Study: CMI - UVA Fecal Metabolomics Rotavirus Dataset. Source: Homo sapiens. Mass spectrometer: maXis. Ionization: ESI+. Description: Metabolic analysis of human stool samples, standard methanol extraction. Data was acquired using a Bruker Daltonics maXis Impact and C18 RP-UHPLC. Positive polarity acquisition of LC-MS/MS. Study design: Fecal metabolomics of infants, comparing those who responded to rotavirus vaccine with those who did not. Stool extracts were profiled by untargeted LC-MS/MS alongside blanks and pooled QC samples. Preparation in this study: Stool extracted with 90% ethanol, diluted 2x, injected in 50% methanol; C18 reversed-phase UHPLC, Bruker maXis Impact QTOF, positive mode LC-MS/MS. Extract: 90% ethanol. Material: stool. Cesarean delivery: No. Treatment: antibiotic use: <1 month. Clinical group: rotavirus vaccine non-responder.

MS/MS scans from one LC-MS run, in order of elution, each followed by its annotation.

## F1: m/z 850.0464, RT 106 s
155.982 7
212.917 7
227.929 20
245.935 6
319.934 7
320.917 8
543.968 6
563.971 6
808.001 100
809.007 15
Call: No annotation.

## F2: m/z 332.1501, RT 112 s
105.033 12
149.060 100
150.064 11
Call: Ion formula C18H22NO5+; adduct and structure open. This ion alone may not settle the call.
Peak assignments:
  149.060 C9H9O2+ (loss of C9H13NO3)

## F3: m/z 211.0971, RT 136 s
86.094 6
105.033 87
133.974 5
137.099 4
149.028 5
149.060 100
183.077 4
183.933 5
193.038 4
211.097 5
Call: Ion C11H15O4+, likely [M+H]+ of C11H14O4; structure open. Likely class: Benzene and substituted derivatives.
Peak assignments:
  105.033 C7H5O+ (loss of C4H10O3)
  149.060 C9H9O2+ (loss of C2H6O2)
  211.097 precursor
Chance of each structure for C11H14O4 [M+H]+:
  2-(2-Hydroxyethoxy)ethyl benzoate, O=C(OCCOCCO)c1ccccc1: 39%
  2-(methoxymethoxy)ethyl benzoate, COCOCCOC(=O)c1ccccc1: 6%
  other: 55%

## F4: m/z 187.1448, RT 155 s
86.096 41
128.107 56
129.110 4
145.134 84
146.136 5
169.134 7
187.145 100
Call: [M+H]+ of C9H18N2O2: N-(5-acetamidopentyl)acetamide, CC(=O)NCCCCCNC(C)=O. Likely class: Carboxylic acids and derivatives.
Peak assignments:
  86.096 C5H12N+ (loss of C4H7NO2)
  128.107 C7H14NO+ (loss of C2H5NO)
  145.134 C7H17N2O+ (loss of C2H2O)
  169.134 C9H17N2O+ (loss of H2O)
  187.145 precursor
Chance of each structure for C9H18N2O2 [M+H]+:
  N-(5-acetamidopentyl)acetamide, CC(=O)NCCCCCNC(C)=O: 100%
  other: 0%

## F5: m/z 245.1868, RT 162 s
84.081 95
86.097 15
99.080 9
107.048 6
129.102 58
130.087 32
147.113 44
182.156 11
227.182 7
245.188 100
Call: C12H24N2O3, [M+H]+: C(CCCC)C(=O)NC(CCCCN)C(=O)O or an isomer (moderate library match).
Peak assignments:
  84.081 C5H10N+ (loss of C7H15NO3)
  99.080 C6H11O+ (loss of C6H14N2O2)
  129.102 C6H13N2O+ (loss of C6H12O2)
  130.087 C6H12NO2+ (loss of C6H13NO)
  147.113 C6H15N2O2+ (loss of C6H10O)
  245.188 precursor

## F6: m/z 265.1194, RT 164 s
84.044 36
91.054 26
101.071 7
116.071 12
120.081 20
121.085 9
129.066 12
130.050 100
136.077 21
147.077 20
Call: Formula C13H16N2O4, ion [M+H]+. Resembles Phenylacetylglutamine (NC(=O)CCC(NC(=O)Cc1ccccc1)C(=O)O) but not peak for peak; possibly an isomer.
Peak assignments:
  84.044 C4H6NO+ (loss of C9H11NO3)
  91.054 C7H7+ (loss of C6H10N2O4)
  101.071 C4H9N2O+ (loss of C9H8O3)
  129.066 C5H9N2O2+ (loss of C8H8O2)
  130.050 C5H8NO3+ (loss of C8H9NO)
  136.077 C8H10NO+ (loss of C5H7NO3)
  147.077 C5H11N2O3+ (loss of C8H6O)

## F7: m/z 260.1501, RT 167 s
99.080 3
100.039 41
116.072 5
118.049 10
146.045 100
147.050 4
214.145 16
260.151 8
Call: Ion C12H22NO5+, likely [M+H]+ of C12H21NO5; structure open. Likely class: Carboxylic acids and derivatives.
Peak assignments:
  100.039 C4H6NO2+ (loss of C8H16O3)
  116.072 C5H10NO2+ (loss of C7H12O3)
  146.045 C5H8NO4+ (loss of C7H14O)
  214.145 C11H20NO3+ (loss of CH2O2)
  260.151 precursor
Chance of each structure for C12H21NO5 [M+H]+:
  CCCCCC(=O)CC(NC(C)C(=O)O)C(=O)O (in silico): 20%
  other: 80%

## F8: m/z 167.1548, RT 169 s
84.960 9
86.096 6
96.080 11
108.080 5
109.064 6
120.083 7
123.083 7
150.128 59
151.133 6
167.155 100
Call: Ion formula C10H19N2+; adduct and structure open.
Peak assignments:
  86.096 C5H12N+ (loss of C5H7N)
  150.128 C10H16N+ (loss of NH3)
  167.155 precursor

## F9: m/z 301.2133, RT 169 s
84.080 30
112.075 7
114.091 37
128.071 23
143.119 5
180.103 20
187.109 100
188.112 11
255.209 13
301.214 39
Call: Ion formula C15H29N2O4+; adduct and structure open. Likely class: Carboxylic acids and derivatives.
Peak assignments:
  84.080 C5H10N+
  112.075 C6H10NO+ (loss of C9H19NO3)
  114.091 C6H12NO+ (loss of C9H17NO3)
  128.071 C6H10NO2+ (loss of C9H19NO2)
  143.119 C7H15N2O+ (loss of C8H14O3)
  187.109 C8H15N2O3+ (loss of C7H14O)
  301.214 precursor

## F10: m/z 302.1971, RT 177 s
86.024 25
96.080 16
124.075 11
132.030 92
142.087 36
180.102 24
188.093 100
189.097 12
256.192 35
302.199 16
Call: Ion C15H28NO5+, likely [M+H]+ of C15H27NO5; structure open. Likely class: Carboxylic acids and derivatives.
Peak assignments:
  86.024 C3H4NO2+
  96.080 C6H10N+
  132.030 C4H6NO4+ (loss of C11H22O)
  142.087 C7H12NO2+ (loss of C8H16O3)
  188.093 C8H14NO4+ (loss of C7H14O)
  256.192 C14H26NO3+ (loss of CH2O2)
  302.199 precursor

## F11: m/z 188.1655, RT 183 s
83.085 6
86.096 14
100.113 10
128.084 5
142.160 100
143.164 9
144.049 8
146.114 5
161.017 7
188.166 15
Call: Ion C10H22NO2+, likely [M+H]+ of C10H21NO2; structure open. Likely class: Carboxylic acids and derivatives.
Peak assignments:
  83.085 C6H11+ (loss of C4H11NO2)
  86.096 C5H12N+ (loss of C5H10O2)
  100.113 C6H14N+ (loss of C4H8O2)
  142.160 C9H20N+ (loss of CH2O2)
  188.166 precursor

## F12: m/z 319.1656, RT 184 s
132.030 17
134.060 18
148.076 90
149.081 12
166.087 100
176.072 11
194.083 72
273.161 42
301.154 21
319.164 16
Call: Ion C17H23N2O4+, likely [M+H]+ of C17H22N2O4; structure open.
Peak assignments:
  132.030 C4H6NO4+ (loss of C13H17N)
  134.060 C8H8NO+ (loss of C9H15NO3)
  148.076 C9H10NO+ (loss of C8H13NO3)
  166.087 C9H12NO2+ (loss of C8H11NO2)
  273.161 C16H21N2O2+ (loss of CH2O2)
  301.154 C17H21N2O3+ (loss of H2O)
  319.164 precursor

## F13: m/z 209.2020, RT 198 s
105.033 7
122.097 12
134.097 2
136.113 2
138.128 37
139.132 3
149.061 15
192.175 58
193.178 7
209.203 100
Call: Ion formula C13H25N2+; adduct and structure open.
Peak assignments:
  122.097 C8H12N+ (loss of C5H13N)
  138.128 C9H16N+ (loss of C4H9N)
  192.175 C13H22N+ (loss of NH3)
  209.203 precursor

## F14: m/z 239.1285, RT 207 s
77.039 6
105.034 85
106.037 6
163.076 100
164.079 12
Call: Ion C13H19O4+, likely [M+H]+ of C13H18O4; structure open. Likely class: Benzene and substituted derivatives.
Peak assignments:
  77.039 C6H5+ (loss of C7H14O4)
  105.034 C7H5O+ (loss of C6H14O3)
  163.076 C10H11O2+ (loss of C3H8O2)
Chance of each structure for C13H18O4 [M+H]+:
  1-(2-hydroxypropoxy)propan-2-yl benzoate, CC(O)COCC(C)OC(=O)c1ccccc1: 30%
  3-(3-hydroxypropoxy)propyl benzoate, O=C(OCCCOCCCO)c1ccccc1: 12%
  2-(2-hydroxypropoxy)propyl benzoate, CC(O)COC(C)COC(=O)c1ccccc1: 6%
  1-(1-hydroxypropan-2-yloxy)propan-2-yl benzoate, CC(CO)OCC(C)OC(=O)c1ccccc1: 6%
  2-(1-hydroxypropan-2-yloxy)propyl benzoate, CC(CO)OC(C)COC(=O)c1ccccc1: 3%
  other: 43%

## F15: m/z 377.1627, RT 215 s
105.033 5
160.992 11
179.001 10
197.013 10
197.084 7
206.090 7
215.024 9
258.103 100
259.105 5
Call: No annotation.

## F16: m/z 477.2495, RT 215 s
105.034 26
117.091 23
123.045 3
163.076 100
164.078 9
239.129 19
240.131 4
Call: Ion formula C26H37O8+; adduct and structure open. Likely class: Benzene and substituted derivatives.
Peak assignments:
  105.034 C7H5O+
  117.091 C6H13O2+
  163.076 C10H11O2+
  239.129 C13H19O4+
Chance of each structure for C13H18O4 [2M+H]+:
  1-(2-hydroxypropoxy)propan-2-yl benzoate, CC(O)COCC(C)OC(=O)c1ccccc1: 30%
  3-(3-hydroxypropoxy)propyl benzoate, O=C(OCCCOCCCO)c1ccccc1: 12%
  1-(1-hydroxypropan-2-yloxy)propan-2-yl benzoate, CC(CO)OCC(C)OC(=O)c1ccccc1: 8%
  2-(2-hydroxypropoxy)propyl benzoate, CC(O)COC(C)COC(=O)c1ccccc1: 7%
  other: 43%

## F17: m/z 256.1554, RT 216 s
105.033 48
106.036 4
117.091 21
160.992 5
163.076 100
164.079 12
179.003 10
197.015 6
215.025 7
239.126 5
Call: Ion C13H22NO4+, likely [M+NH4]+ of C13H18O4; structure open. Likely class: Benzene and substituted derivatives.
Peak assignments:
  105.033 C7H5O+ (loss of C6H17NO3)
  117.091 C6H13O2+ (loss of C7H9NO2)
  163.076 C10H11O2+ (loss of C3H11NO2)
Chance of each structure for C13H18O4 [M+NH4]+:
  1-(2-hydroxypropoxy)propan-2-yl benzoate, CC(O)COCC(C)OC(=O)c1ccccc1: 28%
  1-(1-hydroxypropan-2-yloxy)propan-2-yl benzoate, CC(CO)OCC(C)OC(=O)c1ccccc1: 9%
  2-(2-hydroxypropoxy)propyl benzoate, CC(O)COC(C)COC(=O)c1ccccc1: 7%
  2-(1-hydroxypropan-2-yloxy)propyl benzoate, CC(CO)OC(C)COC(=O)c1ccccc1: 3%
  other: 53%

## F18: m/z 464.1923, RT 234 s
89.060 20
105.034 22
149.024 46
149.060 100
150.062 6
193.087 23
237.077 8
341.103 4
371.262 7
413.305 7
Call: Ion C23H30NO9+, likely [M+NH4]+ of C23H26O9; structure open.
Peak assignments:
  89.060 C4H9O2+
  105.034 C7H5O+
  149.024 C8H5O3+
  149.060 C9H9O2+
  193.087 C11H13O3+
  237.077 C12H13O5+
Chance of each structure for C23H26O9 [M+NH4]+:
  O=C(OCCOCCOC(=O)c1ccccc1C(=O)OCCOCCO)c1ccccc1 (in silico): 23%
  other: 77%

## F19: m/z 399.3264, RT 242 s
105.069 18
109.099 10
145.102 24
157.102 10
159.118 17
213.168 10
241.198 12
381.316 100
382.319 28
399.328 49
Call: Ion formula C27H43O2+; adduct and structure open. Likely class: Steroids and steroid derivatives.
Peak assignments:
  105.069 C8H9+
  145.102 C11H13+
  157.102 C12H13+
  381.316 C27H41O+ (loss of H2O)
  399.328 precursor
Chance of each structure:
  Secalciferol, C=C1CCC(O)CC1=CC=C1CCCC2(C)C1CCC2C(C)CCC(O)C(C)(C)O as [M+H-H2O]+: 30%
  C=C1CCC(O)CC1=CC=C1CCCC2(C)C1CCC2C(C)CCCC(C)(O)CO as [M+H-H2O]+: 6%
  CC(CCC1OC1(C)C)C1CCC2C3C=CC4=CC(O)CCC4(C)C3CCC12C as [M+H]+: 3%
  other: 61%

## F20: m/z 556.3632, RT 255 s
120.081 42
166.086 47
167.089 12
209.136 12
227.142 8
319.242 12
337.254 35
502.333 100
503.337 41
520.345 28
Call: Level 3: C33H49NO6 | [M+H]+ | Phe-CA or isomer | CC(CCC(=O)NC(Cc1ccccc1)C(=O)O)C1CCC2C3C(O)CC4CC(O)CCC4(C)C3CC(O)C12C.
Peak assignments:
  120.081 C8H10N+
  166.086 C9H12NO2+
  319.242 C24H31+
  337.254 C24H33O+
  502.333 C33H44NO3+ (loss of 3 H2O)
  520.345 C33H46NO4+ (loss of 2 H2O)

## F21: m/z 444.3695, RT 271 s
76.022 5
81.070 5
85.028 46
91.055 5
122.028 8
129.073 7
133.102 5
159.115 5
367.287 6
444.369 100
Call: Level 3: CAR 18:0;O | C25H49NO5 | [M+H]+.
Peak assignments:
  81.070 C6H9+
  85.028 C4H5O2+
  91.055 C7H7+
  133.102 C10H13+
  444.369 precursor

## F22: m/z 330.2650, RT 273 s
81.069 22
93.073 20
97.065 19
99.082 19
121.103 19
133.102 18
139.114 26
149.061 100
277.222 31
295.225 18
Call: Ion formula C18H36NO4+; adduct and structure open.
Peak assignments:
  81.069 C6H9+
  97.065 C6H9O+
  99.082 C6H11O+
  133.102 C10H13+ (loss of C8H23NO4)
  149.061 C9H9O2+ (loss of C9H27NO2)

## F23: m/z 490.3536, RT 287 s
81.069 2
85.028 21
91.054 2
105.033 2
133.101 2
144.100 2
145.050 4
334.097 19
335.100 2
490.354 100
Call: Ion formula C29H48NO5+; adduct and structure open.
Peak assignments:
  85.028 C4H5O2+
  91.054 C7H7+
  105.033 C7H5O+
  133.101 C10H13+
  145.050 C6H9O4+
  490.354 precursor

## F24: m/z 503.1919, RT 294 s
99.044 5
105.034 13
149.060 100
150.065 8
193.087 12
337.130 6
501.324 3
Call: Ion C26H31O10+, likely [M+H]+ of C26H30O10; structure open.
Peak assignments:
  99.044 C5H7O2+
  105.034 C7H5O+
  149.060 C9H9O2+
  193.087 C11H13O3+
  337.130 C17H21O7+ (loss of C9H10O3)
Chance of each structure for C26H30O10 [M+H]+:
  O=C(CCC(=O)OCCOCCOC(=O)c1ccccc1)OCCOCCOC(=O)c1ccccc1 (in silico): 22%
  other: 78%

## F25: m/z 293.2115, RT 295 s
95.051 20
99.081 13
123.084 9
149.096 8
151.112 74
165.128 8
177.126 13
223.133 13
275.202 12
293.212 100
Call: Ion formula C18H29O3+; adduct and structure open.
Peak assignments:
  99.081 C6H11O+ (loss of C12H18O2)
  149.096 C10H13O+ (loss of C8H16O2)
  151.112 C10H15O+ (loss of C8H14O2)
  165.128 C11H17O+ (loss of C7H12O2)
  223.133 C13H19O3+ (loss of C5H10)
  293.212 precursor

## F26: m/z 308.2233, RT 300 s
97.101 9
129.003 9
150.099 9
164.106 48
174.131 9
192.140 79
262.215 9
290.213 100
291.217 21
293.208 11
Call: Ion formula C18H30NO3+; adduct and structure open.
Peak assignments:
  97.101 C7H13+
  192.140 C12H18NO+ (loss of C6H12O2)
  290.213 C18H28NO2+ (loss of H2O)

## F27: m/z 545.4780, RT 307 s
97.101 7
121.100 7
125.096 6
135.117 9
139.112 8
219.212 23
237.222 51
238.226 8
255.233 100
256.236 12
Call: Ion formula C32H65O6+; adduct and structure open. Likely class: Fatty Acyls.
Peak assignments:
  97.101 C7H13+
  125.096 C8H13O+
  135.117 C10H15+
  139.112 C9H15O+
  219.212 C16H27+
  237.222 C16H29O+
  255.233 C16H31O2+

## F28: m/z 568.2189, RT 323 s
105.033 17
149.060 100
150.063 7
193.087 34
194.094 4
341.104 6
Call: Ion C30H34NO10+, likely [M+NH4]+ of C30H30O10; structure open.
Peak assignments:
  105.033 C7H5O+
  149.060 C9H9O2+
  193.087 C11H13O3+
  341.104 C19H17O6+
Chance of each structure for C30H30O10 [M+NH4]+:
  O=C(OCCOCCOC(=O)c1ccccc1C(=O)OCCOCCOC(=O)c1ccccc1)c1ccccc1 (in silico): 19%
  other: 81%

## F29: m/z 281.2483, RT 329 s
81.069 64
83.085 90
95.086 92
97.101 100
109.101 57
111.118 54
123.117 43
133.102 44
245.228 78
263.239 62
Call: Ion formula C18H33O2+; adduct and structure open. Likely class: Fatty Acyls.
Peak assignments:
  81.069 C6H9+
  83.085 C6H11+ (loss of C12H22O2)
  95.086 C7H11+ (loss of C11H22O2)
  97.101 C7H13+ (loss of C11H20O2)
  109.101 C8H13+ (loss of C10H20O2)
  123.117 C9H15+ (loss of C9H18O2)
  133.102 C10H13+ (loss of C8H20O2)

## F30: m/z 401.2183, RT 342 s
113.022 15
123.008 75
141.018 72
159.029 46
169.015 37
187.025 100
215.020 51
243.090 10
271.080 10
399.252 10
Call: Ion C20H33O8+, likely [M+H]+ of C20H32O8; structure open. Likely class: Carboxylic acids and derivatives.
Peak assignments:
  141.018 C6H5O4+
  159.029 C6H7O5+
  169.015 C7H5O5+
  187.025 C7H7O6+
  215.020 C8H7O7+ (loss of C12H26O)

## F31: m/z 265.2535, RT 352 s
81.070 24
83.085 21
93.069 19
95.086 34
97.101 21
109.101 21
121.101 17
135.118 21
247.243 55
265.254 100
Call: Ion formula C18H33O+; adduct and structure open. Likely class: Fatty Acyls.
Peak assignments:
  81.070 C6H9+ (loss of C12H24O)
  83.085 C6H11+ (loss of C12H22O)
  93.069 C7H9+ (loss of C11H24O)
  95.086 C7H11+ (loss of C11H22O)
  97.101 C7H13+ (loss of C11H20O)
  109.101 C8H13+ (loss of C10H20O)
  121.101 C9H13+ (loss of C9H20O)
  135.118 C10H15+ (loss of C8H18O)
  247.243 C18H31+ (loss of H2O)
  265.254 precursor

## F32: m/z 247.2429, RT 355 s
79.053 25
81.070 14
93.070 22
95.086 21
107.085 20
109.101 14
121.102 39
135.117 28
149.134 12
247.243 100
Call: Ion formula C18H31+; adduct and structure open.
Peak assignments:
  81.070 C6H9+ (loss of C12H22)
  93.070 C7H9+ (loss of C11H22)
  95.086 C7H11+ (loss of C11H20)
  107.085 C8H11+ (loss of C10H20)
  109.101 C8H13+ (loss of C10H18)
  121.102 C9H13+ (loss of C9H18)
  135.117 C10H15+ (loss of C8H16)
  247.243 precursor

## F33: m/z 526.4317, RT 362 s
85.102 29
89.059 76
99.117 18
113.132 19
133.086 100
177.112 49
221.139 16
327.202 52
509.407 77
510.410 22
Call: Ion C27H60NO8+, likely [M+NH4]+ of C27H56O8; structure open. Likely class: Organooxygen compounds.
Peak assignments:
  85.102 C6H13+
  99.117 C7H15+
  113.132 C8H17+
  327.202 C14H31O8+ (loss of C13H29N)
  509.407 C27H57O8+ (loss of NH3)
Chance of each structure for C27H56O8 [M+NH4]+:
  CCCCCCCCCCCCCOCCOCCOCCOCCOCCOCCOCCO: 23%
  CC(C)CCCCCCCCCCOCCOCCOCCOCCOCCOCCOCCO: 16%
  other: 61%

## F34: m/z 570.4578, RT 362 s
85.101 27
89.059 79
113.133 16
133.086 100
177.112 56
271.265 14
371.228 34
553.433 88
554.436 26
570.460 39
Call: Ion C29H64NO9+, likely [M+NH4]+ of C29H60O9; structure open. Likely class: Organooxygen compounds.
Peak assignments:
  85.101 C6H13+
  89.059 C4H9O2+
  113.133 C8H17+
  133.086 C6H13O3+
  177.112 C8H17O4+
  271.265 C17H35O2+
  371.228 C16H35O9+ (loss of C13H29N)
  553.433 C29H61O9+ (loss of NH3)
  570.460 precursor
Chance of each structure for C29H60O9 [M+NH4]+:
  CCCCCCCCCCCCCOCCOCCOCCOCCOCCOCCOCCOCCO: 33%
  CC(C)CCCCCCCCCCOCCOCCOCCOCCOCCOCCOCCOCCO: 7%
  other: 60%

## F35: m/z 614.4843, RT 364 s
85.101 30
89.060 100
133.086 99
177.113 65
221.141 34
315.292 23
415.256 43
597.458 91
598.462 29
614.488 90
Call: Ion formula C31H68NO10+; adduct and structure open. Likely class: Organooxygen compounds.
Peak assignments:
  85.101 C6H13+
  89.060 C4H9O2+
  133.086 C6H13O3+
  177.113 C8H17O4+
  315.292 C22H37N+•
  415.256 C18H39O10+ (loss of C13H29N)
  597.458 C31H65O10+ (loss of NH3)
  614.488 precursor

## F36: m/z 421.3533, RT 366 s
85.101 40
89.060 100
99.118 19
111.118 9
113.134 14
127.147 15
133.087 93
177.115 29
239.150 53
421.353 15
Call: Ion C23H49O6+, likely [M+H]+ of C23H48O6; structure open. Likely class: Organooxygen compounds.
Peak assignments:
  85.101 C6H13+
  99.118 C7H15+
  239.150 C10H23O6+ (loss of C13H26)
  421.353 precursor
Chance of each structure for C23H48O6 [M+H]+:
  2-[2-[2-[2-(2-tridecoxyethoxy)ethoxy]ethoxy]ethoxy]ethanol, CCCCCCCCCCCCCOCCOCCOCCOCCOCCO: 46%
  CC(C)CC(C)CC(C)CC(C)COCCOCCOCCOCCOCCO: 4%
  CC(C)CC(C)CCCC(C)CCOCCOCCOCCOCCOCCO: 3%
  other: 47%

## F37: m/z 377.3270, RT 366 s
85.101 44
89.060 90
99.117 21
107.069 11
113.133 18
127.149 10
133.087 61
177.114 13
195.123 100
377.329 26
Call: Ion C21H45O5+, likely [M+H]+ of C21H44O5; structure open. Likely class: Organooxygen compounds.
Peak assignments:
  85.101 C6H13+
  99.117 C7H15+
  113.133 C8H17+
  127.149 C9H19+
  195.123 C8H19O5+ (loss of C13H26)
  377.329 precursor
Chance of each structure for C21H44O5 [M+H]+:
  2-[2-[2-(2-tridecoxyethoxy)ethoxy]ethoxy]ethanol, CCCCCCCCCCCCCOCCOCCOCCOCCO: 43%
  2-[2-[2-[2-(11-methyldodecoxy)ethoxy]ethoxy]ethoxy]ethanol, CC(C)CCCCCCCCCCOCCOCCOCCOCCO: 5%
  other: 52%

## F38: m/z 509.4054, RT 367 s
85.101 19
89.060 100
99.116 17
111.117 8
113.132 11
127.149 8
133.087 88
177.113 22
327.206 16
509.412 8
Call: Ion C27H57O8+, likely [M+H]+ of C27H56O8; structure open. Likely class: Organooxygen compounds.
Peak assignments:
  85.101 C6H13+
  99.116 C7H15+
  111.117 C8H15+
  113.132 C8H17+
  127.149 C9H19+
  509.412 precursor
Chance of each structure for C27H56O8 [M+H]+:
  CCCCCCCCCCCCCOCCOCCOCCOCCOCCOCCOCCO: 13%
  CC(C)CCCCCCCCCCOCCOCCOCCOCCOCCOCCOCCO: 9%
  other: 78%
